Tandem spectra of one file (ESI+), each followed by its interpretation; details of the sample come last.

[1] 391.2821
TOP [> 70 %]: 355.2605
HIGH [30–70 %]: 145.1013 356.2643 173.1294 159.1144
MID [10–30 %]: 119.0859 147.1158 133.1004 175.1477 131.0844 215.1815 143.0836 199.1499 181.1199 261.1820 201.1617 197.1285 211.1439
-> The ion is C24H39O4+. Class: Steroids and steroid derivatives. Estimated probability 0.96. Observed at 350 s.
Peaks: 119.0859 = C9H11+; 131.0844 = C10H11+; 133.1004 = C10H13+; 143.0836 = C11H11+; 145.1013 = C11H13+; 147.1158 = C11H15+; 159.1144 = C12H15+; 175.1477 = C13H19+; 181.1199 = C11H17O2+; 201.1617 = C15H21+ loss of C9H18O4; 261.1820 = C17H25O2+ loss of C7H14O2; 355.2605 = C24H35O2+ loss of 2 H2O

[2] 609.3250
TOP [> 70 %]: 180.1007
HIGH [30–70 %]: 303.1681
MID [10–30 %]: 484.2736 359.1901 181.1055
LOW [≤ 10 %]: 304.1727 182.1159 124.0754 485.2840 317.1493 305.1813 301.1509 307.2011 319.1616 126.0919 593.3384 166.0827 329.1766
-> Likely formula C33H44N4O7 ([M+H]+, ion C33H45N4O7+). Class: Tetrapyrroles and derivatives. Estimated probability 0.96. Observed at 351 s.
Structure candidates for C33H44N4O7 [M+H]+, most likely first: 22% CCC1=C(C)C(Cc2[nH]c(Cc3[nH]c(CC4NC(=O)C(C)=C4CCO)c(C)c3CCC(=O)O)c(CCC(=O)O)c2C)NC1=O; 5% CC=C1C(=O)NC(Cc2[nH]c(Cc3[nH]c(=CC4NC(=O)C(C)C4CC)c(=CO)c3CCC(=O)O)c(CCC(=O)O)c2C)C1C; 4% CCC1C(=O)NC(Cc2[nH]c(Cc3[nH]c(C=C4NC(=O)C(C)C4CC)c(C)c3CCC(=O)O)c(CCC(=O)O)c2C)C1=CO; 3% CC=C1C(=O)NC(Cc2[nH]c(Cc3[nH]c(C=C4C(CC)C(C)C5(O)ON45)c(C)c3CCC(=O)O)c(CCC(=O)O)c2C)C1C; 66% other
Peaks: 124.0754 = C7H10NO+; 182.1159 = C10H16NO2+; 359.1901 = C15H27N4O6+; 484.2736 = C27H38N3O5+ loss of C6H7NO2

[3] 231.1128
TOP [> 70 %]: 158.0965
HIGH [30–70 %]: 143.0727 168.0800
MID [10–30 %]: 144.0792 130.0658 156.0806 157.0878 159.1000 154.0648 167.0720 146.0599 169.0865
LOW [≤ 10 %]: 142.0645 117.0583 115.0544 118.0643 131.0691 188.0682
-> Neutral formula C13H14N2O2 ([M+H]+); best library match Tetrahydroharman-3-carboxylic acid, SMILES CC1NC(C(=O)O)Cc2c1[nH]c1ccccc21. Belongs to Harmala alkaloids. Observed at 135 s.
Peaks: 115.0544 = C9H7+ loss of C4H8N2O2; 118.0643 = C8H8N+ loss of C5H7NO2; 130.0658 = C9H8N+ indolylmethyl (quinolinium); 142.0645 = C10H8N+ loss of C3H7NO2; 144.0792 = C10H10N+ loss of C3H5NO2; 146.0599 = C9H8NO+ loss of C4H7NO; 154.0648 = C11H8N+ loss of C2H7NO2; 156.0806 = C11H10N+ loss of C2H5NO2; 158.0965 = C11H12N+ loss of C2H3NO2; 168.0800 = C12H10N+ loss of CH5NO2

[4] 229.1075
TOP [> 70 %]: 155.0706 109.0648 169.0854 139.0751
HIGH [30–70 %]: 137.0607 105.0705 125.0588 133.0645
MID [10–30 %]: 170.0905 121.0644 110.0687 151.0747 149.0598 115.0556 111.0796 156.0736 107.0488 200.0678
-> Likely formula C11H16O5 ([M+H]+, ion C11H17O5+). Estimated probability 0.92. Observed at 58 s.
Peaks: 105.0705 = C8H9+ loss of C3H8O5; 107.0488 = C7H7O+ loss of C4H10O4; 109.0648 = C7H9O+ loss of C4H8O4; 111.0796 = C7H11O+ loss of C4H6O4; 121.0644 = C8H9O+ loss of C3H8O4; 125.0588 = C7H9O2+ loss of C4H8O3; 133.0645 = C9H9O+ loss of C2H8O4; 137.0607 = C8H9O2+ loss of C3H8O3; 139.0751 = C8H11O2+ loss of C3H6O3; 149.0598 = C9H9O2+ loss of C2H8O3; 151.0747 = C9H11O2+ loss of C2H6O3; 155.0706 = C8H11O3+ loss of C3H6O2; 169.0854 = C9H13O3+ loss of C2H4O2

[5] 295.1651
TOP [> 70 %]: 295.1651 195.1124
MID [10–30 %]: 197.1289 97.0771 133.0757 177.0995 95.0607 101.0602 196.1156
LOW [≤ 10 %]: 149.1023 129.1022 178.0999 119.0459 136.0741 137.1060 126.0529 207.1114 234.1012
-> The ion is C15H23N2O4+. Estimated probability 0.99. Observed at 156 s.
Peaks: 95.0607 = C5H7N2+; 97.0771 = C5H9N2+ loss of C10H14O4; 101.0602 = C5H9O2+ loss of C10H14N2O2; 119.0459 = C3H7N2O3+ loss of C12H16O; 126.0529 = C6H8NO2+ loss of C9H15NO2; 129.1022 = C6H13N2O+ loss of C9H10O3; 133.0757 = C8H9N2+ loss of C7H14O4; 136.0741 = C8H10NO+ loss of C7H13NO3; 137.1060 = C8H13N2+ loss of C7H10O4; 195.1124 = C10H15N2O2+ loss of C5H8O2; 197.1289 = C10H17N2O2+ loss of C5H6O2; 207.1114 = C11H15N2O2+ loss of C4H8O2; 295.1651 = C15H23N2O4+ precursor

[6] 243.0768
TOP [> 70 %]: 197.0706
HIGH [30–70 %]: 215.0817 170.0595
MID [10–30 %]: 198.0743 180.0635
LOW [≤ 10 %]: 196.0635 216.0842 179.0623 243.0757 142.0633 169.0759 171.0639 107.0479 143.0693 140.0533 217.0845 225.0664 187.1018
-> Likely formula C13H10N2O3 ([M+H]+, ion C13H11N2O3+). Estimated probability 0.97. Observed at 158 s.
Structure candidates for C13H10N2O3 [M+H]+, most likely first: 8% Cc1nc(C(=O)O)cc2c1[nH]c1ccc(O)cc12 (in silico); 4% 5-(6-hydroxy-1H-indol-3-yl)-1H-pyrrole-2-carboxylic acid, O=C(O)c1ccc(-c2c[nH]c3cc(O)ccc23)[nH]1; 3% Cc1nc(C(=O)O)cc2c1[nH]c1cc(O)ccc12 (in silico); 3% 5-(4-hydroxy-1H-indol-3-yl)-1H-pyrrole-2-carboxylic acid, O=C(O)c1ccc(-c2c[nH]c3cccc(O)c23)[nH]1; 82% other
Peaks: 107.0479 = C7H7O+ loss of C6H4N2O2; 142.0633 = C10H8N+ loss of C3H3NO3; 169.0759 = C11H9N2+ loss of C2H2O3; 170.0595 = C11H8NO+ loss of C2H3NO2; 197.0706 = C12H9N2O+ loss of CH2O2; 215.0817 = C12H11N2O2+ loss of CO; 243.0757 = C13H11N2O3+ precursor

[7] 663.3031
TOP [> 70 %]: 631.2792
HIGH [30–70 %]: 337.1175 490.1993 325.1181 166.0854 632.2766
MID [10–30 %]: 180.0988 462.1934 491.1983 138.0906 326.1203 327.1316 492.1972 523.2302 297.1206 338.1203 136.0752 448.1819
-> Likely formula C35H42N4O9 ([M+H]+, ion C35H43N4O9+). Class: Tetrapyrroles and derivatives. Estimated probability 0.94. Observed at 311 s.
Structure candidates for C35H42N4O9 [M+H]+, most likely first: 22% COC(=O)C1C(=O)c2c([nH]c(Cc3[nH]c(C=O)c(C)c3CCO)c2C)C1c1[nH]c(CC2NC(=O)C(CCO)=C2C)c(C)c1CCC(=O)O (in silico); 78% other
Peaks: 136.0752 = C8H10NO+; 138.0906 = C8H12NO+; 166.0854 = C9H12NO2+; 448.1819 = C25H26N3O5+; 462.1934 = C27H28NO6+; 523.2302 = C30H35O8+ loss of C5H8N4O; 631.2792 = C34H39N4O8+ loss of CH4O

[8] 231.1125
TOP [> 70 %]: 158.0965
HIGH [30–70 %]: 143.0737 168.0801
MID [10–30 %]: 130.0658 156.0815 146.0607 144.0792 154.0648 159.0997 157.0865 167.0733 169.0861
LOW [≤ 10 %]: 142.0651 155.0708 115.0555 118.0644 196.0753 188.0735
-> Formula C13H14N2O2, ion [M+H]+. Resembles Tetrahydroharman-3-carboxylic acid (CC1NC(C(=O)O)Cc2c1[nH]c1ccccc21) but not peak for peak; possibly an isomer. Belongs to Alkaloids and derivatives / Harmala alkaloids. Observed at 134 s.
Peaks: 118.0644 = C8H8N+ loss of C5H7NO2; 130.0658 = C9H8N+ loss of C4H7NO2; 142.0651 = C10H8N+ loss of C3H7NO2; 146.0607 = C9H8NO+ loss of C4H7NO; 154.0648 = C11H8N+ loss of C2H7NO2; 156.0815 = C11H10N+ loss of C2H5NO2; 158.0965 = C11H12N+ loss of C2H3NO2; 168.0801 = C12H10N+ loss of CH5NO2; 196.0753 = C13H10NO+ loss of H2O + NH3

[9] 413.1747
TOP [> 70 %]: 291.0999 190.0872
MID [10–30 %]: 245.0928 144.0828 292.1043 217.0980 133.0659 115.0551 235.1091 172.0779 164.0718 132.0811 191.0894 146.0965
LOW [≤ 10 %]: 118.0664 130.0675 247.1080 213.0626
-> Likely formula C22H24N2O6 ([M+H]+, ion C22H25N2O6+). Class: Carboxylic acids and derivatives. Estimated probability 0.92. Observed at 227 s.
Structure candidates for C22H24N2O6 [M+H]+, most likely first: 21% O=C(O)CN1C(=O)C(NC(CC(O)c2ccccc2)C(=O)O)CCc2ccccc21 (in silico); 79% other
Peaks: 115.0551 = C9H7+; 118.0664 = C8H8N+; 132.0811 = C9H10N+; 133.0659 = C9H9O+; 146.0965 = C10H12N+; 190.0872 = C11H12NO2+; 291.0999 = C19H15O3+ loss of C3H10N2O3

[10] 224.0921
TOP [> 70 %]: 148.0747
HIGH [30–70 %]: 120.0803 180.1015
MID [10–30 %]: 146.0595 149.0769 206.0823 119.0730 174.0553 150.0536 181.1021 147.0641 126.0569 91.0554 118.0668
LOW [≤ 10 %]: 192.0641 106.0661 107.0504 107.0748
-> Likely formula C11H13NO4 ([M+H]+, ion C11H14NO4+). Estimated probability 0.81. Observed at 154 s.
Peaks: 91.0554 = C7H7+ loss of C4H7NO4; 106.0661 = C7H8N+ loss of C4H6O4; 107.0504 = C7H7O+ loss of C4H7NO3; 120.0803 = C8H10N+ loss of C3H4O4; 146.0595 = C9H8NO+ loss of C2H6O3; 148.0747 = C9H10NO+ loss of C2H4O3; 150.0536 = C8H8NO2+ loss of C3H6O2; 174.0553 = C10H8NO2+ loss of CH6O2; 192.0641 = C10H10NO3+ loss of CH4O; 206.0823 = C11H12NO3+ loss of H2O

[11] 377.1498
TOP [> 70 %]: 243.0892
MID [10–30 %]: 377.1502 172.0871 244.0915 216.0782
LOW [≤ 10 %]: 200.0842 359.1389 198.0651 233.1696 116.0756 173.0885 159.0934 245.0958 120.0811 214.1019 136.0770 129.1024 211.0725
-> Riboflavin, Cc1cc2nc3c(=O)[nH]c(=O)nc-3n(CC(O)C(O)C(O)CO)c2cc1C; C17H20N4O6, [M+H]+. No standard was run. Class: Pteridines and derivatives. Estimated probability 0.91. Observed at 195 s.
Structure candidates for C17H20N4O6 [M+H]+, most likely first: 91% Riboflavin, Cc1cc2nc3c(=O)[nH]c(=O)nc-3n(CC(O)C(O)C(O)CO)c2cc1C; 9% other
Peaks: 172.0871 = C10H10N3+; 198.0651 = C11H8N3O+ loss of C6H13NO5; 243.0892 = C12H11N4O2+ (piece *n1c2nc(=O)[nH]c(=O)c-2nc2cc(C)c(C)cc21)

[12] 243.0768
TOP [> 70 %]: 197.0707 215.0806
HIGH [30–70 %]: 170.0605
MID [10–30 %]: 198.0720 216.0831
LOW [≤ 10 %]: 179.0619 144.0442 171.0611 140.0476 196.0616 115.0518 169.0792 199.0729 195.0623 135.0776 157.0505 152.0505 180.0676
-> Likely formula C13H10N2O3 ([M+H]+, ion C13H11N2O3+). Estimated probability 0.96. Observed at 155 s.
Structure candidates for C13H10N2O3 [M+H]+, most likely first: 8% Cc1nc(C(=O)O)cc2c1[nH]c1ccc(O)cc12 (in silico); 4% 5-(6-hydroxy-1H-indol-3-yl)-1H-pyrrole-2-carboxylic acid, O=C(O)c1ccc(-c2c[nH]c3cc(O)ccc23)[nH]1; 3% Cc1nc(C(=O)O)cc2c1[nH]c1cc(O)ccc12 (in silico); 3% 5-(4-hydroxy-1H-indol-3-yl)-1H-pyrrole-2-carboxylic acid, O=C(O)c1ccc(-c2c[nH]c3cccc(O)c23)[nH]1; 82% other
Peaks: 115.0518 = C9H7+ loss of C4H4N2O3; 140.0476 = C10H6N+ loss of C3H5NO3; 144.0442 = C9H6NO+ loss of C4H5NO2; 152.0505 = C11H6N+ loss of C2H5NO3; 170.0605 = C11H8NO+ loss of C2H3NO2; 197.0707 = C12H9N2O+ loss of CH2O2; 215.0806 = C12H11N2O2+ loss of CO

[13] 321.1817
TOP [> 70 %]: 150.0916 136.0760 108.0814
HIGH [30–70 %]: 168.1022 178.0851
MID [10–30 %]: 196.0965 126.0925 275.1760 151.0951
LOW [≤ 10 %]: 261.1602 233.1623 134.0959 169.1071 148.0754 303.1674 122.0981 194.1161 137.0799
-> Likely formula C17H24N2O4 ([M+H]+, ion C17H25N2O4+). Estimated probability 0.91. Observed at 304 s.
Peaks: 108.0814 = C7H10N+; 126.0925 = C7H12NO+ loss of C10H13NO3; 134.0959 = C9H12N+ loss of C8H13NO4; 136.0760 = C8H10NO+ loss of C9H15NO3; 148.0754 = C9H10NO+ loss of C8H15NO3; 150.0916 = C9H12NO+ loss of C8H13NO3; 168.1022 = C9H14NO2+ loss of C8H11NO2; 178.0851 = C10H12NO2+ loss of C7H13NO2; 194.1161 = C11H16NO2+ loss of C6H9NO2; 196.0965 = C10H14NO3+ loss of C7H11NO; 233.1623 = C14H21N2O+ loss of C3H4O3; 261.1602 = C15H21N2O2+ loss of C2H4O2; 275.1760 = C16H23N2O2+ loss of CH2O2; 303.1674 = C17H23N2O3+ loss of H2O

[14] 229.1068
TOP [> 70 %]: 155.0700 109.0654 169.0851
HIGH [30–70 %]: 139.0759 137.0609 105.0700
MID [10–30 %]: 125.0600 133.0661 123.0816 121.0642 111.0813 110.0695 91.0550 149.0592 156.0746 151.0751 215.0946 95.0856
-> Likely formula C11H16O5 ([M+H]+, ion C11H17O5+). Estimated probability 0.92. Observed at 60 s.
Peaks: 91.0550 = C7H7+ loss of C4H10O5; 95.0856 = C7H11+ loss of C4H6O5; 105.0700 = C8H9+ loss of C3H8O5; 109.0654 = C7H9O+ loss of C4H8O4; 111.0813 = C7H11O+ loss of C4H6O4; 121.0642 = C8H9O+ loss of C3H8O4; 123.0816 = C8H11O+ loss of C3H6O4; 125.0600 = C7H9O2+ loss of C4H8O3; 137.0609 = C8H9O2+ loss of C3H8O3; 139.0759 = C8H11O2+ loss of C3H6O3; 149.0592 = C9H9O2+ loss of C2H8O3; 151.0751 = C9H11O2+ loss of C2H6O3; 155.0700 = C8H11O3+ loss of C3H6O2; 169.0851 = C9H13O3+ loss of C2H4O2

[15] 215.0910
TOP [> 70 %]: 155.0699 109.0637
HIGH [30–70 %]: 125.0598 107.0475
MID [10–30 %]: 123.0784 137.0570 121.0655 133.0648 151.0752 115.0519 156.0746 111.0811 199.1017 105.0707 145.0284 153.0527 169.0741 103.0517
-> Likely formula C10H14O5 ([M+H]+, ion C10H15O5+). Estimated probability 0.82. Observed at 82 s.
Peaks: 105.0707 = C8H9+ loss of C2H6O5; 107.0475 = C7H7O+ loss of C3H8O4; 109.0637 = C7H9O+ loss of C3H6O4; 111.0811 = C7H11O+ loss of C3H4O4; 115.0519 = C9H7+ loss of CH8O5; 121.0655 = C8H9O+ loss of C2H6O4; 123.0784 = C8H11O+ loss of C2H4O4; 125.0598 = C7H9O2+ loss of C3H6O3; 133.0648 = C9H9O+ loss of CH6O4; 145.0284 = C9H5O2+ loss of CH10O3; 151.0752 = C9H11O2+ loss of CH2O2 + H2O; 153.0527 = C8H9O3+ loss of C2H6O2; 155.0699 = C8H11O3+ loss of C2H4O2

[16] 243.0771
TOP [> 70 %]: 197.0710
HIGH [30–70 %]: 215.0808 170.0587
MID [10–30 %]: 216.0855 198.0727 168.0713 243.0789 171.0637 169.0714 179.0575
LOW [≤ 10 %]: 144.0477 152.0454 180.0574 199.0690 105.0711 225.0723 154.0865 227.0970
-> Likely formula C13H10N2O3 ([M+H]+, ion C13H11N2O3+). Estimated probability 0.93. Observed at 150 s.
Structure candidates for C13H10N2O3 [M+H]+, most likely first: 8% Cc1nc(C(=O)O)cc2c1[nH]c1ccc(O)cc12 (in silico); 4% 5-(6-hydroxy-1H-indol-3-yl)-1H-pyrrole-2-carboxylic acid, O=C(O)c1ccc(-c2c[nH]c3cc(O)ccc23)[nH]1; 3% Cc1nc(C(=O)O)cc2c1[nH]c1cc(O)ccc12 (in silico); 3% 5-(4-hydroxy-1H-indol-3-yl)-1H-pyrrole-2-carboxylic acid, O=C(O)c1ccc(-c2c[nH]c3cccc(O)c23)[nH]1; 82% other
Peaks: 170.0587 = C11H8NO+ loss of C2H3NO2; 197.0710 = C12H9N2O+ loss of CH2O2; 215.0808 = C12H11N2O2+ loss of CO

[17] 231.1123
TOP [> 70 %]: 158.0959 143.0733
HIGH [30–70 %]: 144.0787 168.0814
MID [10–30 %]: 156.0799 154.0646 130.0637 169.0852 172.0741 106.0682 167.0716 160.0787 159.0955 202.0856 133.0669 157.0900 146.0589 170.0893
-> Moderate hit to Tetrahydroharman-3-carboxylic acid, CC1NC(C(=O)O)Cc2c1[nH]c1ccccc21; C13H14N2O2 as [M+H]+. The formula is firmer than the structure. Class: Alkaloids and derivatives / Harmala alkaloids. Observed at 128 s.
Peaks: 130.0637 = C9H8N+ loss of C4H7NO2; 144.0787 = C10H10N+ loss of C3H5NO2; 146.0589 = C9H8NO+ loss of C4H7NO; 154.0646 = C11H8N+ loss of C2H7NO2; 156.0799 = C11H10N+ loss of C2H5NO2; 158.0959 = C11H12N+ loss of C2H3NO2; 168.0814 = C12H10N+ loss of CH5NO2

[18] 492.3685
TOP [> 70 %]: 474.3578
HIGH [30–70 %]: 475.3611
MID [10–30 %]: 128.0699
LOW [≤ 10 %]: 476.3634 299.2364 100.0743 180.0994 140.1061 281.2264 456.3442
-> Likely formula C29H49NO5 ([M+H]+, ion C29H50NO5+). Class: Steroids and steroid derivatives. Estimated probability 0.91. Observed at 310 s.
Peaks: 128.0699 = C6H10NO2+; 299.2364 = C21H31O+ loss of C8H19NO4; 474.3578 = C29H48NO4+ loss of H2O

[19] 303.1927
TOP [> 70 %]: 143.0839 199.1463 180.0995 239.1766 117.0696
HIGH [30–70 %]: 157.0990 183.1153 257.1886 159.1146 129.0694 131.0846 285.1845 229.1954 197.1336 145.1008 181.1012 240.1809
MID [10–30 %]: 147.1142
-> The ion is C19H27O3+. Estimated probability 1.00. Observed at 331 s.
Peaks: 117.0696 = C9H9+ loss of C10H18O3; 129.0694 = C10H9+ loss of C9H18O3; 131.0846 = C10H11+ loss of C9H16O3; 143.0839 = C11H11+ loss of C8H16O3; 145.1008 = C11H13+ loss of C8H14O3; 147.1142 = C11H15+ loss of C8H12O3; 157.0990 = C12H13+ loss of C7H14O3; 159.1146 = C12H15+ loss of C7H12O3; 183.1153 = C14H15+ loss of C5H12O3; 197.1336 = C15H17+ loss of C4H10O3; 199.1463 = C15H19+ loss of C4H8O3; 229.1954 = C17H25+ loss of C2H2O3; 239.1766 = C18H23+ loss of CH2O2 + H2O; 257.1886 = C18H25O+ loss of CH2O2; 285.1845 = C19H25O2+ loss of H2O

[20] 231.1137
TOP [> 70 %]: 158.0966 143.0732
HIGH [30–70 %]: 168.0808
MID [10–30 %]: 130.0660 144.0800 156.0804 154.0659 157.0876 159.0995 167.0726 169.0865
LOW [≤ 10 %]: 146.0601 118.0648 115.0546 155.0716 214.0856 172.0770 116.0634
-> Level 2: Tetrahydroharman-3-carboxylic acid | C13H14N2O2 | [M+H]+ | CC1NC(C(=O)O)Cc2c1[nH]c1ccccc21. (Harmala alkaloids). Observed at 167 s.
Peaks: 115.0546 = C9H7+ loss of C4H8N2O2; 118.0648 = C8H8N+ loss of C5H7NO2; 130.0660 = C9H8N+ indolylmethyl (quinolinium); 144.0800 = C10H10N+ loss of C3H5NO2; 146.0601 = C9H8NO+ loss of C4H7NO; 154.0659 = C11H8N+ loss of C2H7NO2; 156.0804 = C11H10N+ loss of C2H5NO2; 158.0966 = C11H12N+ loss of C2H3NO2; 168.0808 = C12H10N+ loss of CH5NO2

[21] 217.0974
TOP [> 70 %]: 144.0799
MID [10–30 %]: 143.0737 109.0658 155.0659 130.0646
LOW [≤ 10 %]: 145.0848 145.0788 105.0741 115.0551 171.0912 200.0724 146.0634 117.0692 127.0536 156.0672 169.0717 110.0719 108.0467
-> Likely formula C12H12N2O2 ([M+H]+, ion C12H13N2O2+). Class: Indoles and derivatives. Estimated probability 0.84. Observed at 108 s.
Peaks: 109.0658 = C7H9O+ loss of C5H4N2O; 115.0551 = C9H7+ loss of C3H6N2O2; 117.0692 = C9H9+ loss of C3H4N2O2; 127.0536 = C10H7+ loss of C2H6N2O2; 130.0646 = C9H8N+ loss of C3H5NO2; 144.0799 = C10H10N+ loss of C2H3NO2; 171.0912 = C11H11N2+ loss of CH2O2

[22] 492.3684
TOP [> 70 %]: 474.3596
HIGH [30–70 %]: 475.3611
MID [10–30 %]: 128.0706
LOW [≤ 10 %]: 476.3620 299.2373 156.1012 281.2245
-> Likely formula C29H49NO5 ([M+H]+, ion C29H50NO5+). Class: Steroids and steroid derivatives. Estimated probability 0.91. Observed at 300 s.
Peaks: 128.0706 = C6H10NO2+; 474.3596 = C29H48NO4+ loss of H2O

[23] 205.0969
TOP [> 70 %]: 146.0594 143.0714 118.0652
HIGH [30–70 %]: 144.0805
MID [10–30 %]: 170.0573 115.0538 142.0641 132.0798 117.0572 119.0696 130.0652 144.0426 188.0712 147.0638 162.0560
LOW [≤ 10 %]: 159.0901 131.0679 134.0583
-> [M+H]+ of C11H12N2O2. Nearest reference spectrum Tryptophan, NC(Cc1c[nH]c2ccccc12)C(=O)O; the fit is partial, so an isomer is as likely. Compound class: Organoheterocyclic compounds > Indoles and derivatives. Observed at 55 s.
Peaks: 115.0538 = C9H7+ loss of C2H6N2O2; 118.0652 = C8H8N+ loss of C3H5NO2; 130.0652 = C9H8N+ loss of C2H5NO2; 132.0798 = C9H10N+ loss of C2H3NO2; 142.0641 = C10H8N+ loss of CH5NO2; 144.0805 = C10H10N+ loss of CH3NO2; 146.0594 = C9H8NO+ loss of C2H5NO; 159.0901 = C10H11N2+ loss of CH2O2; 170.0573 = C11H8NO+ loss of H2O + NH3; 188.0712 = C11H10NO2+ loss of NH3

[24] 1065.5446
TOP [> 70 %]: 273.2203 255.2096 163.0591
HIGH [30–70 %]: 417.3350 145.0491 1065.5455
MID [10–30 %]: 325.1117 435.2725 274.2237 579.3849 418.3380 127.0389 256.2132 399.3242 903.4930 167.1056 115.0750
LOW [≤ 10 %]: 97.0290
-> The ion is C51H85O23+. Class: Steroids and steroid derivatives. Estimated probability 1.00. Observed at 317 s.
Peaks: 97.0290 = C5H5O2+; 115.0750 = C6H11O2+; 127.0389 = C6H7O3+; 145.0491 = C6H9O4+; 163.0591 = C6H11O5+; 167.1056 = C10H15O2+; 255.2096 = C19H27+; 273.2203 = C19H29O+; 325.1117 = C12H21O10+; 399.3242 = C27H43O2+; 417.3350 = C27H45O3+; 435.2725 = C25H39O6+; 903.4930 = C45H75O18+ loss of C6H10O5; 1065.5455 = C51H85O23+ precursor

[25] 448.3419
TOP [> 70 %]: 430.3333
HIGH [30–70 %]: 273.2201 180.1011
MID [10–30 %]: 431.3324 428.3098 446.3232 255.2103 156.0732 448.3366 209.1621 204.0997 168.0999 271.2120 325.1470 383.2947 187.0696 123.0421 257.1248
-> The ion is C27H46NO4+. Class: Steroids and steroid derivatives. Estimated probability 0.91. Observed at 312 s.
Peaks: 123.0421 = C7H7O2+; 168.0999 = C9H14NO2+; 204.0997 = C12H14NO2+; 255.2103 = C19H27+ loss of C8H19NO4; 273.2201 = C19H29O+ loss of C8H17NO3; 383.2947 = C26H39O2+ loss of CH7NO2; 430.3333 = C27H44NO3+ loss of H2O; 448.3366 = C27H46NO4+ precursor

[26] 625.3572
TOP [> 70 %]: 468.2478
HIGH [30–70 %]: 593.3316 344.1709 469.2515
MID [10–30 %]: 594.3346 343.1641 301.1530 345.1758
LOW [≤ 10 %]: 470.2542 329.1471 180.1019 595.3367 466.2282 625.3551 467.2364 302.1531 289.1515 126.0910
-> Likely formula C34H48N4O7 ([M+H]+, ion C34H49N4O7+). Class: Tetrapyrroles and derivatives. Estimated probability 0.94. Observed at 318 s.
Peaks: 301.1530 = C17H21N2O3+; 593.3316 = C33H45N4O6+ loss of CH4O; 625.3551 = C34H49N4O7+ precursor

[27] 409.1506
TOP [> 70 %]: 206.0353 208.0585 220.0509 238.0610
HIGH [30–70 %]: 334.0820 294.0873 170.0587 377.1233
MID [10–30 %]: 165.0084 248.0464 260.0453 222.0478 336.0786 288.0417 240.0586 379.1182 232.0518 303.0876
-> amlodipine, CCOC(=O)C1=C(COCCN)NC(C)=C(C(=O)OC)C1c1ccccc1Cl; C20H25ClN2O5, [M+H]+. No standard was run. Estimated probability 0.97. Observed at 358 s.
Structure candidates for C20H25ClN2O5 [M+H]+, most likely first: 97% amlodipine, CCOC(=O)C1=C(COCCN)NC(C)=C(C(=O)OC)C1c1ccccc1Cl; 3% other
Peaks: 165.0084 = C9H6ClO+; 206.0353 = C11H9ClNO+; 208.0585 = C10H10NO4+; 220.0509 = C12H11ClNO+ loss of C8H15NO4; 232.0518 = C13H11ClNO+ loss of C7H15NO4; 238.0610 = C12H13ClNO2+ loss of C8H13NO3; 248.0464 = C13H11ClNO2+ loss of C7H15NO3; 260.0453 = C14H11ClNO2+ loss of C6H15NO3; 294.0873 = C15H17ClNO3+ loss of C5H9NO2; 303.0876 = C16H16ClN2O2+ loss of C4H10O3; 334.0820 = C17H17ClNO4+ (piece *C1=C(C(=O)OCC)C(c2ccccc2Cl)C(C(=O)OC)=C(C)N1); 377.1233 = C19H22ClN2O4+ loss of CH4O

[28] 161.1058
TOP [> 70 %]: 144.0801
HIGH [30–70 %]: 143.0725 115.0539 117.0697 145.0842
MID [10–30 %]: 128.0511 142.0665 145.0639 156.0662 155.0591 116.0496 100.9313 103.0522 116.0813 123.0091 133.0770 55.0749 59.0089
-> The ion is C10H13N2+. Class: Indoles and derivatives. Estimated probability 0.91. Observed at 83 s.
Structure candidates for C10H12N2 [M+H]+, most likely first: 26% Tryptamine, NCCc1c[nH]c2ccccc12; 6% Anatabine, C1=CCC(c2cccnc2)NC1; 68% other
Peaks: 103.0522 = C8H7+ loss of C2H6N2; 115.0539 = C9H7+ loss of CH6N2; 116.0496 = C8H6N+ loss of C2H7N; 117.0697 = C9H9+ loss of CH4N2; 133.0770 = C8H9N2+ loss of C2H4; 144.0801 = C10H10N+ loss of NH3

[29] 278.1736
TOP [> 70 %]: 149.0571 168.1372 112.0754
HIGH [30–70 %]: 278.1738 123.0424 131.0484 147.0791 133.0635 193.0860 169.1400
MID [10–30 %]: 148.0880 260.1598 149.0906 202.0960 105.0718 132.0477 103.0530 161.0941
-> Likely formula C16H23NO3 ([M+H]+, ion C16H24NO3+). Estimated probability 0.77. Observed at 338 s.
Structure candidates for C16H23NO3 [M+H]+, most likely first: 44% O=C(CCCCc1ccc(O)c(O)c1)N1CCCCC1; 56% other
Peaks: 103.0530 = C8H7+ loss of C8H17NO3; 112.0754 = C6H10NO+ loss of C10H14O2; 123.0424 = C7H7O2+ loss of C9H17NO; 131.0484 = C9H7O+ loss of C7H17NO2; 133.0635 = C9H9O+ loss of C7H15NO2; 147.0791 = C10H11O+ loss of C6H13NO2; 149.0571 = C9H9O2+ loss of C7H15NO; 161.0941 = C11H13O+ loss of C5H11NO2; 168.1372 = C10H18NO+ loss of C6H6O2; 193.0860 = C11H13O3+ loss of C5H11N; 278.1738 = C16H24NO3+ precursor

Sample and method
Listed for the study as a whole: Homo sapiens, Rattus norvegicus
Acquired on: maXis
Preparation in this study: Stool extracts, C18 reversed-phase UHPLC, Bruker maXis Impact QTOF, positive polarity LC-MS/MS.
Material: stool
Method: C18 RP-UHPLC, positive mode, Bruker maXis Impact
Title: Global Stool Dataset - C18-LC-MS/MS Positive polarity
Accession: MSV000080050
